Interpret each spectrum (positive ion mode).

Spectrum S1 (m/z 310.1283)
57.071,0.091 = C4H9+
59.050,0.075 = C3H7O+
74.097,1.000 = C4H12N+
103.076,0.032
138.091,0.082 = C8H12NO+
204.104,0.031
218.118,0.034
219.971,0.057
232.098,0.033
246.113,0.061 = C14H16NO3+ loss of CH2O2 + H2O
250.108,0.032
264.123,0.067 = C14H18NO4+ loss of CH2O2
292.083,0.034
292.120,0.093 = C15H18NO5+ loss of H2O
310.129,0.123 = C15H20NO6+ (precursor)
Annotation: C15H20NO6+; most likely C15H19NO6 as [M+H]+. No structure assigned. Eluted at 3.0 min.

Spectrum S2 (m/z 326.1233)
74.097,1.000 = C4H12N+
124.076,0.129 = C7H10NO+
133.101,0.083 = C10H13+
147.080,0.100 = C10H11O+
162.091,0.099 = C10H12NO+
173.096,0.098 = C12H13O+
175.075,0.094 = C11H11O2+
176.107,0.099 = C11H14NO+
182.081,0.090 = C9H12NO3+
188.106,0.100
191.107,0.130 = C12H15O2+
202.121,0.084
204.102,0.084 = C12H14NO2+
216.102,0.117 = C13H14NO2+
218.083,0.092 = C12H12NO3+
220.004,0.210
220.030,0.112
220.097,0.159 = C12H14NO3+
234.112,0.200 = C13H16NO3+ loss of C2H4O4
236.129,0.086 = C13H18NO3+ loss of C2H2O4
244.099,0.094
246.114,0.083 = C14H16NO3+ loss of CH4O4
248.092,0.238 = C13H14NO4+ loss of C2H6O3
252.121,0.095
262.110,0.236
266.102,0.105
266.175,0.092
276.089,0.084
280.087,0.091
280.118,0.408 = C14H18NO5+ loss of CH2O2
290.101,0.239
294.097,0.086
308.111,0.379
308.150,0.117
308.186,0.124
326.124,0.215 = C15H20NO7+ (precursor)
Annotation: The ion is C15H20NO7+. Eluted at 2.9 min.

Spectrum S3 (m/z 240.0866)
59.050,0.034
103.076,0.037
134.060,0.165 = C8H8NO+
162.055,0.139 = C9H8NO2+ loss of C2H6O3
180.065,0.109 = C9H10NO3+ loss of C2H4O2
190.050,0.045 = C10H8NO3+ loss of CH6O2
194.081,0.040 = C10H12NO3+ loss of CH2O2
208.060,1.000 = C10H10NO4+ loss of CH4O
208.096,0.045
219.181,0.031
219.206,0.031
222.076,0.183 = C11H12NO4+ loss of H2O
240.086,0.435 = C11H14NO5+ (precursor)
Annotation: C11H14NO5+; most likely C11H13NO5 as [M+H]+. No structure assigned. Eluted at 2.9 min.

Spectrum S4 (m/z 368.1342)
57.071,0.094 = C4H9+
74.097,1.000 = C4H12N+
95.049,0.032
109.065,0.035
138.054,0.051 = C7H8NO2+
145.102,0.032
175.075,0.043
189.089,0.038
192.102,0.040
204.101,0.045
215.107,0.058 = C14H15O2+
216.103,0.058 = C13H14NO2+
230.085,0.033
231.736,0.034
232.098,0.073 = C13H14NO3+
234.080,0.035
245.081,0.038
258.114,0.034
260.094,0.054
262.108,0.039
272.091,0.051
276.089,0.069
276.125,0.059 = C15H18NO4+ loss of C2H4O4
290.066,0.038
290.104,0.056 = C15H16NO5+ loss of C2H6O3
304.082,0.066 = C15H14NO6+ loss of C2H8O2
304.119,0.152 = C16H18NO5+ loss of CH2O2 + H2O
308.113,0.054 = C15H18NO6+ loss of C2H4O2
322.092,0.086
322.130,0.092 = C16H20NO6+ loss of CH2O2
323.125,0.036
324.103,0.033
332.074,0.046
332.115,0.110
350.082,0.049
350.124,0.146 = C17H20NO7+ loss of H2O
Annotation: The ion is C17H22NO8+. Eluted at 2.6 min.

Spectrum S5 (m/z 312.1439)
57.071,0.089 = C4H9+
74.097,1.000 = C4H12N+
98.060,0.083 = C5H8NO+
107.085,0.095 = C8H11+
119.086,0.092 = C9H11+
124.075,0.119 = C7H10NO+
133.101,0.090 = C10H13+
135.081,0.089 = C9H11O+
145.101,0.090 = C11H13+
147.080,0.085 = C10H11O+
163.075,0.113
168.102,0.098 = C9H14NO2+
176.106,0.121
177.091,0.119 = C11H13O2+
178.087,0.096 = C10H12NO2+
203.108,0.103 = C13H15O2+
204.102,0.127 = C12H14NO2+
205.121,0.799
206.083,0.125 = C11H12NO3+
206.118,0.123 = C12H16NO2+
220.097,0.251 = C12H14NO3+ loss of C3H8O3
222.112,0.099 = C12H16NO3+ loss of C3H6O3
234.076,0.168 = C12H12NO4+ loss of C3H10O2
248.092,0.225 = C13H14NO4+ loss of C2H8O2
248.129,0.108 = C14H18NO3+ loss of CH2O2 + H2O
252.087,0.110 = C12H14NO5+ loss of C3H8O
252.123,0.119
262.071,0.115
266.103,0.254 = C13H16NO5+ loss of C2H6O
276.087,0.122
276.120,0.109
280.082,0.095
280.120,0.086
294.097,0.343
294.133,0.185
294.170,0.147
Annotation: The ion is C15H22NO6+. Eluted at 2.5 min.
Chance of each structure for C15H21NO6 [M+H]+: 9% Domoic acid, CC(=CC=CC(C)C(=O)O)C1CNC(C(=O)O)C1CC(=O)O | 6% CC(C)CC(NC(Cc1ccc(O)c(O)c1)C(=O)O)C(=O)O | 3% O=C(O)CC(C(=O)O)N(C(=O)C1CCCCC1)C(=O)C1CC1 (in silico) | 82% none of these

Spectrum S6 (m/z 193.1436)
57.034,0.074 = C3H5O+
59.050,1.000 = C3H7O+
84.081,0.032
91.055,0.058 = C7H7+
93.070,0.051 = C7H9+
105.070,0.079 = C8H9+ loss of CH12O4
109.065,0.040
119.086,0.081
121.065,0.033
123.081,0.035
133.065,0.061
147.045,0.031
147.080,0.093
147.117,0.053
148.076,0.228
151.075,0.039
162.056,0.030
164.093,0.062
165.055,0.034
165.091,0.059
175.074,0.043
176.071,0.044
Annotation: C9H21O4+; most likely C9H20O4 as [M+H]+. No structure assigned. Likely class: Organooxygen compounds. Eluted at 2.6 min.
Chance of each structure for C9H20O4 [M+H]+: 33% 2-[2-(2-hydroxypropoxy)propoxy]propan-1-ol, CC(O)COC(C)COC(C)CO | 7% 3-[3-(3-hydroxypropoxy)propoxy]propan-1-ol, OCCCOCCCOCCCO | 60% none of these

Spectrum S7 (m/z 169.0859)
57.045,0.067
67.055,0.062 = C5H7+
69.034,0.352 = C4H5O+
71.050,0.042 = C4H7O+ loss of C5H6O2
79.055,0.042 = C6H7+ loss of C3H6O3
81.070,0.169 = C6H9+ loss of C3H4O3
83.050,0.054 = C5H7O+ loss of C4H6O2
85.065,0.106 = C5H9O+ loss of C4H4O2
95.049,0.050 = C6H7O+ loss of C3H6O2
95.086,0.211 = C7H11+ loss of C2H2O3
99.044,0.042 = C5H7O2+ loss of C4H6O
99.081,0.179 = C6H11O+ loss of C3H2O2
105.070,0.046 = C8H9+ loss of CH2O2 + H2O
109.065,0.536 = C7H9O+ loss of C2H4O2
111.044,1.000 = C6H7O2+ loss of C3H6O
123.044,0.068 = C7H7O2+ loss of C2H6O
123.081,0.554 = C8H11O+ loss of CH2O2
127.075,0.590 = C7H11O2+ loss of C2H2O
141.069,0.043
141.091,0.118 = C8H13O2+ loss of CO
151.039,0.060
151.075,0.229 = C9H11O2+ loss of H2O
154.078,0.042
169.089,0.480
Annotation: The ion is C9H13O3+. Eluted at 2.8 min.
Chance of each structure for C9H12O3 [M+H]+: 18% 3-methyl-2-(3-oxobutyl)-2H-furan-5-one, CC(=O)CCC1OC(=O)C=C1C | 4% Epoxyoxophorone, CC1(C)CC(=O)C2OC2(C)C1=O | 3% 2-(3-oxobutyl)cyclopentane-1,3-dione, CC(=O)CCC1C(=O)CCC1=O | 3% CC(=O)CCC1=C(C)COC1=O (in silico) | 72% none of these

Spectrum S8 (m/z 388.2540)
87.045,0.040
89.060,1.000 = C4H9O2+
133.086,0.470 = C6H13O3+
177.112,0.101 = C8H17O4+
Annotation: [M+NH4]+ of C16H34O9: Octaethylene glycol, OCCOCCOCCOCCOCCOCCOCCOCCO. Eluted at 2.8 min.
Chance of each structure for C16H34O9 [M+NH4]+: 91% Octaethylene glycol, OCCOCCOCCOCCOCCOCCOCCOCCO | 9% none of these

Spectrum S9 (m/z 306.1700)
74.097,0.078 = C4H12N+
83.073,0.026
93.070,0.020 = C7H9+
96.081,0.114 = C6H10N+
115.039,0.031 = C5H7O3+
124.076,0.024 = C7H10NO+
127.168,0.019
128.071,0.021 = C6H10NO2+
142.086,0.027 = C7H12NO2+
143.086,0.023 = C11H11+
146.096,0.027
190.086,0.049 = C11H12NO2+
204.101,0.025
214.087,0.024
216.102,0.025
217.995,0.068
218.022,0.064
218.086,0.023
228.102,0.050 = C14H14NO2+ loss of C3H10O2
228.139,0.106 = C15H18NO+ loss of C2H6O3
246.113,0.028 = C14H16NO3+ loss of C3H8O
256.133,0.071
258.111,0.025
260.092,0.026
260.132,0.033
260.165,0.066 = C16H22NO2+ loss of CH2O2
261.122,0.022
274.109,0.052
274.144,0.197 = C16H20NO3+ loss of CH4O
288.126,0.042
288.159,0.161 = C17H22NO3+ loss of H2O
289.121,0.026
303.325,0.029
306.169,1.000 = C17H24NO4+ (precursor)
Annotation: The ion is C17H24NO4+. Eluted at 2.4 min.
Chance of each structure for C17H23NO4 [M+H]+: 9% COC1CC=C2CCN3CCCC4(O)COC(=O)C=C4C23C1 | 5% COC1CC=C2CCN3CCCC4(CO)OC(=O)C=C4C23C1 | 86% none of these

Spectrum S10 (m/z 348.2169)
55.055,0.006
57.071,0.015 = C4H9+
69.034,0.007 = C4H5O+
74.097,0.168 = C4H12N+
79.055,0.006
87.051,0.012
93.070,0.006
95.086,0.006
96.081,0.006
97.065,0.006
105.070,0.007 = C8H9+
107.086,0.020 = C8H11+
124.076,0.006
124.112,0.111 = C8H14N+
138.092,0.006
138.128,0.008 = C9H16N+
140.144,0.010 = C9H18N+
149.059,0.007
159.080,0.006
191.070,0.006
213.092,0.006
218.773,0.017
218.799,0.010
246.113,0.006
270.185,0.020 = C18H24NO+ loss of C2H6O3
274.181,0.008 = C17H24NO2+ loss of C3H6O2
284.094,0.007
288.163,0.006
288.196,0.016 = C18H26NO2+ loss of C2H4O2
298.182,0.014 = C19H24NO2+ loss of CH6O2
302.104,0.008
316.191,0.055 = C19H26NO3+ loss of CH4O
330.099,0.011
330.138,0.010
330.209,0.006
348.217,1.000 = C20H30NO4+ (precursor)
Annotation: The ion is C20H30NO4+. Eluted at 2.9 min.

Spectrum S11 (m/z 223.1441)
58.066,1.000 = C3H8N+
83.086,0.051 = C6H11+
93.070,0.039
110.097,0.252 = C7H12N+
138.091,0.069 = C8H12NO+ loss of C4H7NO
149.096,0.044 = C10H13O+ loss of C2H6N2O
177.091,0.052 = C11H13O2+ loss of CH6N2
195.149,0.135 = C11H19N2O+ loss of CO
Annotation: The ion is C12H19N2O2+. Eluted at 3.0 min.

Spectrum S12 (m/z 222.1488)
100.896,0.014
105.070,0.024 = C8H9+
121.089,0.229 = C8H11N+•
133.101,0.024 = C10H13+ loss of C3H7NO2
148.075,0.030 = C9H10NO+ loss of C4H10O
162.055,0.027
162.091,0.032
176.071,0.055
176.107,0.179 = C11H14NO+ loss of C2H6O
176.143,0.024
178.087,0.020 = C10H12NO2+ loss of C3H8
180.101,0.015 = C10H14NO2+ loss of C3H6
190.086,0.042
190.123,0.060 = C12H16NO+ loss of CH4O
194.082,0.037
194.118,0.027 = C11H16NO2+ loss of C2H4
204.066,0.053
204.102,0.053
204.137,0.098
222.149,1.000 = C13H20NO2+ (precursor)
Annotation: The ion is C13H20NO2+. Eluted at 2.5 min.

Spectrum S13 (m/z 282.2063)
74.097,0.006
124.076,0.006
176.107,0.006
182.154,0.015 = C11H20NO+
190.085,0.005
204.103,0.005
208.096,0.005
218.081,0.006
218.118,0.005
218.248,0.019
222.112,0.006
236.092,0.008
236.128,0.010
236.201,0.162 = C15H26NO+ loss of CH2O2
246.113,0.005
264.088,0.015
264.123,0.013
264.196,0.109 = C16H26NO2+ loss of H2O
282.206,1.000 = C16H28NO3+ (precursor)
Annotation: The ion is C16H28NO3+. Eluted at 2.7 min.

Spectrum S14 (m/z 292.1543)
62.018,0.018
74.097,0.093 = C4H12N+
93.070,0.022 = C7H9+
107.086,0.031 = C8H11+
119.085,0.029 = C9H11+
125.059,0.024 = C7H9O2+
148.112,0.023 = C10H14N+
162.091,0.029 = C10H12NO+
173.097,0.023 = C12H13O+
174.091,0.028 = C11H12NO+
178.122,0.027
186.094,0.026
188.107,0.028 = C12H14NO+
190.087,0.098 = C11H12NO2+
190.159,0.059 = C13H20N+
202.124,0.052 = C13H16NO+ loss of C3H6O3
202.160,0.025 = C14H20N+ loss of C2H2O4
204.102,0.023 = C12H14NO2+ loss of C4H8O2
214.086,0.022 = C13H12NO2+ loss of C3H10O2
214.125,0.025
218.081,0.028 = C12H12NO3+ loss of C4H10O
218.118,0.058 = C13H16NO2+ loss of C3H6O2
228.104,0.025
232.098,0.044 = C13H14NO3+ loss of C3H8O
232.170,0.026
234.147,0.031
246.078,0.056
246.113,0.070 = C14H16NO3+ loss of C2H6O
246.149,0.055 = C15H20NO2+ loss of CH2O2
248.164,0.044 = C15H22NO2+ loss of CO2
264.123,0.066 = C14H18NO4+ loss of C2H4
274.074,0.048
274.110,0.083
274.144,0.140 = C16H20NO3+ loss of H2O
274.177,0.042
292.154,1.000 = C16H22NO4+ (precursor)
Annotation: The ion is C16H22NO4+. Eluted at 2.7 min.

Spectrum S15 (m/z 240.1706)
58.066,1.000 = C3H8N+
77.930,0.033
84.081,0.143 = C5H10N+
84.960,0.038
110.059,0.039
110.096,0.186 = C7H12N+
125.060,0.034
127.075,0.032
138.092,0.163 = C8H12NO+
149.058,0.031
150.091,0.035
162.055,0.053
162.091,0.032
166.086,0.056
176.070,0.070
180.064,0.039
180.102,0.069 = C10H14NO2+ loss of C2H8N2
180.175,0.048
194.082,0.116
194.118,0.050 = C11H16NO2+ loss of CH6N2
195.149,0.619 = C11H19N2O+ loss of CH3NO
208.060,0.070
222.076,0.136
222.112,0.051
240.171,0.079 = C12H22N3O2+ (precursor)
Annotation: The ion is C12H22N3O2+. Eluted at 3.0 min.

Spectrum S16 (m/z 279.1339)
57.034,0.028
91.055,0.027
105.070,0.029
119.086,0.025
124.076,0.084 = C7H10NO+
131.085,0.030 = C10H11+
133.101,0.035 = C10H13+
143.086,0.025
145.065,0.028
145.101,0.046 = C11H13+
147.081,0.029
149.060,0.025
159.080,0.058
161.096,0.040 = C11H13O+
162.091,0.026
171.081,0.026
173.097,0.057 = C12H13O+
177.105,0.029
178.087,0.033 = C10H12NO2+
187.076,0.037 = C12H11O2+ loss of C2H8N2O2
189.092,0.030 = C12H13O2+ loss of C2H6N2O2
190.123,0.026
191.070,0.026
194.105,0.042
205.098,0.045 = C11H13N2O2+ loss of C3H6O2
215.070,0.030 = C13H11O3+ loss of CH8N2O
215.107,0.039
229.134,0.034
233.089,0.046
233.131,0.098
234.112,0.036 = C13H16NO3+ loss of CH3NO
243.112,0.047
247.144,0.041
251.139,0.067 = C13H19N2O3+ loss of CO
261.124,0.736 = C14H17N2O3+ loss of H2O
279.134,1.000 = C14H19N2O4+ (precursor)
Annotation: The ion is C14H19N2O4+. Eluted at 2.9 min.

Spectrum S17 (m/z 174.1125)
57.034,0.050 = C3H5O+
58.066,1.000 = C3H8N+
71.050,0.219 = C4H7O+
104.071,0.935 = C4H10NO2+ loss of C4H6O
128.107,0.041 = C7H14NO+ loss of CH2O2
132.081,0.056
146.081,0.036
151.940,0.032
Annotation: C8H16NO3+; most likely C8H15NO3 as [M+H]+. No structure assigned. Eluted at 2.3 min.

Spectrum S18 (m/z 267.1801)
57.034,0.032
59.050,1.000 = C3H7O+
69.034,0.031
89.060,0.462 = C4H9O2+
105.070,0.036
109.065,0.031
119.085,0.041 = C9H11+
121.065,0.032
121.101,0.034
123.081,0.031
124.076,0.039
133.086,0.077 = C6H13O3+
133.101,0.043 = C10H13+
136.076,0.037
147.080,0.054
149.096,0.045 = C10H13O+
151.097,0.121 = C6H15O4+
152.107,0.077
161.060,0.036
161.096,0.044
175.076,0.083
175.112,0.036
193.086,0.040
203.071,0.048
203.106,0.033
204.102,0.041
206.117,0.030
219.233,0.060
221.081,0.053
221.129,0.042
222.111,0.046
249.122,0.057
250.106,0.038
Annotation: C12H27O6+; most likely C12H26O6 as [M+H]+. No structure assigned. Eluted at 2.9 min.

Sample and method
Source given for the study: environmental samples
Acquired on: Q Exactive
Study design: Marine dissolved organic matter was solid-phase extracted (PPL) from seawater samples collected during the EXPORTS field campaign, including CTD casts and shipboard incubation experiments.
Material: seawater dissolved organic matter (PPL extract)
Setting: CTD cast seawater
Method: LC-MS/MS positive mode, Q Exactive
Data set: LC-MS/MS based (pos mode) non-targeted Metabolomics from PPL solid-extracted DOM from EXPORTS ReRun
